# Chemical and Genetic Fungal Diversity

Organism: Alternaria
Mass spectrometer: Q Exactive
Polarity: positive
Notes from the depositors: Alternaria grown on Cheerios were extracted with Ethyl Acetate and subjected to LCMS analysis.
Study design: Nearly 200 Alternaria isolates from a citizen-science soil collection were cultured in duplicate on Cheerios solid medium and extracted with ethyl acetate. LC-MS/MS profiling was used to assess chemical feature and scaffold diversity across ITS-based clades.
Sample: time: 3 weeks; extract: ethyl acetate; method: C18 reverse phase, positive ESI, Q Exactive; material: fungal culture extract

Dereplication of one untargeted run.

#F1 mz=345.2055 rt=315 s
Masse 123.080, Int. 35 C8H11O+; Masse 203.106, Int. 19 C13H15O2+; Masse 205.122, Int. 8 C13H17O2+; Masse 207.116, Int. 9; Masse 209.132, Int. 6 C16H17+; Masse 221.132, Int. 9; Masse 223.147, Int. 6 C17H19+; Masse 225.127, Int. 7 C16H17O+; Masse 233.132, Int. 17 C18H17+; Masse 239.143, Int. 7 C17H19O+; Masse 247.148, Int. 11 C19H19+ (loss of C2H10O4); Masse 248.155, Int. 13 C19H20+•; Masse 249.163, Int. 24 C19H21+ (loss of C2H8O4); Masse 251.143, Int. 15 C18H19O+ (loss of C3H10O3); Masse 263.179, Int. 19 C20H23+ (loss of CH6O4); Masse 267.174, Int. 23 C19H23O+ (loss of C2H6O3); Masse 273.163, Int. 13 C21H21+ (loss of H8O4); Masse 276.150, Int. 12 C20H20O+•; Masse 279.174, Int. 7 C20H23O+ (loss of CH6O3); Masse 281.189, Int. 13 C20H25O+ (loss of CH2O2 + H2O); Masse 285.185, Int. 8 C19H25O2+ (loss of C2H4O2); Masse 291.174, Int. 51 C21H23O+ (loss of 3 H2O); Masse 292.177, Int. 7; Masse 294.161, Int. 12 C20H22O2+•; Masse 309.184, Int. 46 C21H25O2+ (loss of 2 H2O); Masse 310.188, Int. 6; Masse 327.195, Int. 33 C21H27O3+ (loss of H2O); Masse 345.206, Int. 100 precursor
Annotation: Composition C21H29O4+; not identified further. Class: Steroids and steroid derivatives.

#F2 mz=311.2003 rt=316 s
Masse 67.054, Int. 13 C5H7+; Masse 81.070, Int. 18 C6H9+; Masse 83.085, Int. 15 C6H11+; Masse 93.070, Int. 12 C7H9+; Masse 95.085, Int. 29 C7H11+; Masse 107.085, Int. 18 C8H11+; Masse 109.101, Int. 15 C8H13+; Masse 113.096, Int. 12 C7H13O+; Masse 121.101, Int. 14 C9H13+; Masse 125.096, Int. 23 C8H13O+; Masse 145.101, Int. 11 C11H13+; Masse 169.101, Int. 11 C13H13+; Masse 173.096, Int. 20 C12H13O+; Masse 207.117, Int. 17 C16H15+; Masse 209.132, Int. 27 C16H17+; Masse 211.148, Int. 14 C16H19+; Masse 221.132, Int. 19 C17H17+ (loss of C4H10O2); Masse 221.154, Int. 13 C14H21O2+ (loss of C7H6); Masse 223.149, Int. 11 C17H19+ (loss of C4H8O2); Masse 225.127, Int. 73 C16H17O+ (loss of C5H10O); Masse 225.162, Int. 21; Masse 237.127, Int. 32 C17H17O+ (loss of C4H10O); Masse 239.143, Int. 14 C17H19O+ (loss of C4H8O); Masse 265.195, Int. 17 C20H25+ (loss of CH2O2); Masse 275.200, Int. 31; Masse 281.190, Int. 68 C20H25O+ (loss of CH2O); Masse 293.186, Int. 58; Masse 311.200, Int. 100 precursor
Annotation: Composition C21H27O2+; not identified further.

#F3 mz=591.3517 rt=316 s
Masse 85.028, Int. 7 C4H5O2+; Masse 85.065, Int. 4 C5H9O+; Masse 113.060, Int. 6 C6H9O2+; Masse 251.179, Int. 4 C19H23+; Masse 269.190, Int. 100 C19H25O+; Masse 270.193, Int. 9; Masse 275.091, Int. 5 C15H15O5+; Masse 353.247, Int. 13 C24H33O2+; Masse 411.289, Int. 38 C27H39O3+; Masse 412.292, Int. 6; Masse 429.299, Int. 25 C27H41O4+
Annotation: Likely formula C33H50O9 ([M+H]+, ion C33H51O9+). Class: Steroids and steroid derivatives.

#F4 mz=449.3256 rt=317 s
Masse 67.054, Int. 12 C5H7+; Masse 85.065, Int. 45 C5H9O+; Masse 95.049, Int. 10 C6H7O+; Masse 107.085, Int. 8 C8H11+; Masse 109.101, Int. 9 C8H13+; Masse 113.060, Int. 46 C6H9O2+; Masse 121.101, Int. 8 C9H13+; Masse 123.080, Int. 8 C8H11O+; Masse 125.096, Int. 9 C8H13O+; Masse 135.117, Int. 10 C10H15+; Masse 143.106, Int. 11 C8H15O2+; Masse 147.117, Int. 14 C11H15+; Masse 159.117, Int. 9 C12H15+; Masse 161.132, Int. 10 C12H17+; Masse 253.195, Int. 18; Masse 271.205, Int. 39 C19H27O+; Masse 283.242, Int. 40 C21H31+; Masse 288.204, Int. 9; Masse 289.216, Int. 100 C19H29O2+; Masse 290.219, Int. 13; Masse 301.252, Int. 19 C21H33O+; Masse 373.273, Int. 20 C24H37O3+ (loss of C3H8O2); Masse 393.069, Int. 18; Masse 395.293, Int. 14 C27H39O2+ (loss of 3 H2O); Masse 413.304, Int. 42 C27H41O3+ (loss of 2 H2O); Masse 431.315, Int. 90 C27H43O4+ (loss of H2O); Masse 432.318, Int. 15; Masse 449.325, Int. 56 precursor
Annotation: Composition C27H45O5+; not identified further. Class: Steroids and steroid derivatives.

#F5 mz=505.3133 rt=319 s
Masse 69.070, Int. 2 C5H9+; Masse 81.070, Int. 2 C6H9+; Masse 93.070, Int. 2 C7H9+; Masse 95.085, Int. 3 C7H11+; Masse 107.085, Int. 4 C8H11+; Masse 109.101, Int. 4 C8H13+; Masse 119.085, Int. 3 C9H11+; Masse 121.101, Int. 3 C9H13+; Masse 123.080, Int. 2 C8H11O+; Masse 125.096, Int. 7 C8H13O+; Masse 133.101, Int. 2 C10H13+; Masse 135.117, Int. 3 C10H15+; Masse 145.101, Int. 2 C11H13+; Masse 159.117, Int. 2 C12H15+; Masse 163.112, Int. 2 C11H15O+; Masse 287.201, Int. 2 C19H27O2+; Masse 469.281, Int. 2; Masse 487.302, Int. 47 C27H44NaO6+ (loss of H2O); Masse 488.305, Int. 9; Masse 505.313, Int. 100 precursor
Annotation: Likely formula C27H46O7 ([M+Na]+, ion C27H46NaO7+). Class: Steroids and steroid derivatives.

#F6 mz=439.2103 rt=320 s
Masse 69.070, Int. 35 C5H9+; Masse 93.070, Int. 10 C7H9+; Masse 95.085, Int. 5 C7H11+; Masse 107.049, Int. 16 C7H7O+; Masse 107.085, Int. 7 C8H11+; Masse 121.065, Int. 8 C8H9O+; Masse 121.101, Int. 18 C9H13+; Masse 145.065, Int. 10 C10H9O+; Masse 145.101, Int. 9 C11H13+; Masse 159.080, Int. 9 C11H11O+; Masse 163.111, Int. 18 C11H15O+; Masse 173.060, Int. 17 C11H9O2+; Masse 174.067, Int. 25 C11H10O2+•; Masse 187.075, Int. 13 C12H11O2+; Masse 203.106, Int. 13 C13H15O2+; Masse 205.085, Int. 5 C12H13O3+; Masse 215.070, Int. 10 C13H11O3+; Masse 219.101, Int. 7 C13H15O3+; Masse 231.101, Int. 9 C14H15O3+; Masse 233.080, Int. 7 C13H13O4+; Masse 249.110, Int. 5; Masse 259.096, Int. 10 C15H15O4+; Masse 277.106, Int. 49 C15H17O5+; Masse 351.195, Int. 11 C23H27O3+ (loss of C3H4O3); Masse 367.226, Int. 24 C24H31O3+ (loss of C2O3); Masse 394.198, Int. 7; Masse 421.198, Int. 6; Masse 439.211, Int. 100 precursor
Annotation: Composition C26H31O6+; not identified further.

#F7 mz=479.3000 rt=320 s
Masse 95.084, Int. 6; Masse 99.042, Int. 17; Masse 101.058, Int. 8; Masse 107.084, Int. 7; Masse 121.099, Int. 9; Masse 127.037, Int. 6; Masse 133.099, Int. 6; Masse 135.115, Int. 6; Masse 145.101, Int. 15 C11H13+; Masse 147.117, Int. 11 C11H15+; Masse 159.117, Int. 8 C12H15+; Masse 161.132, Int. 8 C12H17+; Masse 173.132, Int. 18 C13H17+; Masse 187.148, Int. 8 C14H19+; Masse 193.122, Int. 5 C12H17O2+; Masse 227.179, Int. 8 C17H23+; Masse 231.138, Int. 5 C15H19O2+; Masse 251.179, Int. 13 C19H23+; Masse 269.190, Int. 20 C19H25O+; Masse 275.200, Int. 8 C18H27O2+; Masse 287.200, Int. 100 C19H27O2+; Masse 288.204, Int. 12; Masse 305.211, Int. 67 C19H29O3+; Masse 306.214, Int. 9; Masse 317.247, Int. 6 C21H33O2+; Masse 443.278, Int. 16 C27H39O5+ (loss of 2 H2O); Masse 461.290, Int. 8 C27H41O6+ (loss of H2O); Masse 479.301, Int. 18 precursor
Annotation: Likely formula C27H42O7 ([M+H]+, ion C27H43O7+). Class: Steroids and steroid derivatives.

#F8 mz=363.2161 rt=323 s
Masse 81.070, Int. 29 C6H9+; Masse 95.049, Int. 29 C6H7O+; Masse 95.085, Int. 34 C7H11+; Masse 107.085, Int. 28 C8H11+; Masse 109.101, Int. 13 C8H13+; Masse 123.044, Int. 96 C7H7O2+; Masse 125.096, Int. 14 C8H13O+; Masse 141.055, Int. 30 C7H9O3+; Masse 185.096, Int. 14 C13H13O+; Masse 187.148, Int. 14 C14H19+; Masse 201.091, Int. 29 C13H13O2+; Masse 203.106, Int. 16 C13H15O2+; Masse 205.159, Int. 34 C14H21O+; Masse 211.111, Int. 20; Masse 219.101, Int. 18 C13H15O3+; Masse 221.117, Int. 20 C13H17O3+; Masse 221.152, Int. 14; Masse 223.169, Int. 62 C14H23O2+; Masse 229.122, Int. 14 C15H17O2+; Masse 235.169, Int. 14 C15H23O2+; Masse 247.132, Int. 15 C15H19O3+; Masse 281.190, Int. 21 C20H25O+ (loss of CH6O4); Masse 299.200, Int. 20 C20H27O2+ (loss of CH2O2 + H2O); Masse 309.184, Int. 41 C21H25O2+ (loss of 3 H2O); Masse 317.211, Int. 14 C20H29O3+ (loss of CH2O2); Masse 327.195, Int. 60 C21H27O3+ (loss of 2 H2O); Masse 345.205, Int. 96 C21H29O4+ (loss of H2O); Masse 363.216, Int. 100 precursor
Annotation: Likely formula C21H30O5 ([M+H]+, ion C21H31O5+). Class: Prenol lipids.
Structure candidates for C21H30O5 [M+H]+, most likely first: Tricycloalternarene K, CC(CCCC(C)C1=CCC2(C)OC3=C(CC12)C(=O)CCC3O)C(=O)O: 8%; CC(CCCC(C)C1=CCC2(C)OC3=C(CC12)C(=O)C(O)CC3)C(=O)O: 4%; CC(C=O)=CCCC(C)C1=CCC(C)(O)C1CC1=C(O)CCC(O)C1=O: 3%; other: 85%

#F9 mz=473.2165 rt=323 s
Masse 69.070, Int. 22 C5H9+; Masse 81.070, Int. 7 C6H9+; Masse 83.049, Int. 7 C5H7O+; Masse 93.070, Int. 27 C7H9+; Masse 95.085, Int. 7 C7H11+; Masse 107.049, Int. 11 C7H7O+; Masse 107.085, Int. 9 C8H11+; Masse 109.101, Int. 8 C8H13+; Masse 119.086, Int. 8 C9H11+; Masse 121.101, Int. 100 C9H13+; Masse 125.096, Int. 6 C8H13O+; Masse 135.117, Int. 9 C10H15+; Masse 145.101, Int. 28 C11H13+; Masse 157.101, Int. 8 C12H13+; Masse 159.117, Int. 36 C12H15+; Masse 163.075, Int. 8 C10H11O2+; Masse 163.112, Int. 59 C11H15O+; Masse 185.096, Int. 7 C13H13O+; Masse 189.054, Int. 7 C11H9O3+; Masse 191.070, Int. 15 C11H11O3+; Masse 203.106, Int. 29 C13H15O2+; Masse 209.081, Int. 24 C11H13O4+; Masse 251.091, Int. 33 C13H15O5+; Masse 257.044, Int. 7 C14H9O5+; Masse 275.091, Int. 14 C15H15O5+; Masse 319.081, Int. 16 C16H15O7+; Masse 455.207, Int. 7 C26H31O7+ (loss of H2O); Masse 473.216, Int. 6 precursor
Annotation: Composition C26H33O8+; not identified further.

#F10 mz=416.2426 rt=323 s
Masse 56.050, Int. 13 C3H6N+; Masse 74.060, Int. 37 C3H8NO+; Masse 81.070, Int. 19 C6H9+; Masse 95.085, Int. 10 C7H11+; Masse 102.055, Int. 42 C4H8NO2+; Masse 105.070, Int. 16 C8H9+; Masse 119.085, Int. 54 C9H11+; Masse 120.065, Int. 78 C4H10NO3+; Masse 135.044, Int. 49 C8H7O2+; Masse 157.101, Int. 19 C12H13+; Masse 159.117, Int. 17 C12H15+; Masse 161.132, Int. 15 C12H17+; Masse 173.132, Int. 15 C13H17+; Masse 188.055, Int. 22 C7H10NO5+; Masse 197.132, Int. 26 C15H17+; Masse 199.148, Int. 11 C15H19+; Masse 211.148, Int. 14 C16H19+; Masse 213.164, Int. 39 C16H21+; Masse 229.195, Int. 15 C17H25+; Masse 251.179, Int. 40 C19H23+; Masse 253.195, Int. 25 C19H25+; Masse 269.190, Int. 24 C19H25O+; Masse 271.205, Int. 100 C19H27O+; Masse 272.209, Int. 13; Masse 279.174, Int. 17 C20H23O+; Masse 297.185, Int. 21 C20H25O2+; Masse 398.231, Int. 25 C24H32NO4+ (loss of H2O); Masse 416.249, Int. 22
Annotation: Composition C24H34NO5+; not identified further.

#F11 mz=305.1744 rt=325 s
Masse 69.033, Int. 5 C4H5O+; Masse 81.070, Int. 5 C6H9+; Masse 113.060, Int. 100 C6H9O2+; Masse 114.063, Int. 10; Masse 133.101, Int. 5 C10H13+; Masse 139.039, Int. 5 C7H7O3+; Masse 165.054, Int. 31 C9H9O3+; Masse 231.102, Int. 4 C14H15O3+ (loss of C4H10O); Masse 232.109, Int. 5; Masse 287.164, Int. 70 C18H23O3+ (loss of H2O); Masse 288.167, Int. 9; Masse 305.172, Int. 6 precursor
Annotation: Composition C18H25O4+; not identified further.

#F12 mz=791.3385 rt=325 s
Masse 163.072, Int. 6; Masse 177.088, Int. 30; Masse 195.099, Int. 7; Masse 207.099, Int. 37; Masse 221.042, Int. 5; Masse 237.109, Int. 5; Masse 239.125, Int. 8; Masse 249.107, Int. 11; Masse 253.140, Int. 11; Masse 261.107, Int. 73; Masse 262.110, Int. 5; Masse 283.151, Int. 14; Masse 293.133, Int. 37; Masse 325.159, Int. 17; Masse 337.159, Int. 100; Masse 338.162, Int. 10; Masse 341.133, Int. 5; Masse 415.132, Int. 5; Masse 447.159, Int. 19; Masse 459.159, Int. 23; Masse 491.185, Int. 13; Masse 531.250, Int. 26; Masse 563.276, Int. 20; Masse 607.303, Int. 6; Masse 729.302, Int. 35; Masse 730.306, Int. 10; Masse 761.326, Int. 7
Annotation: No annotation.
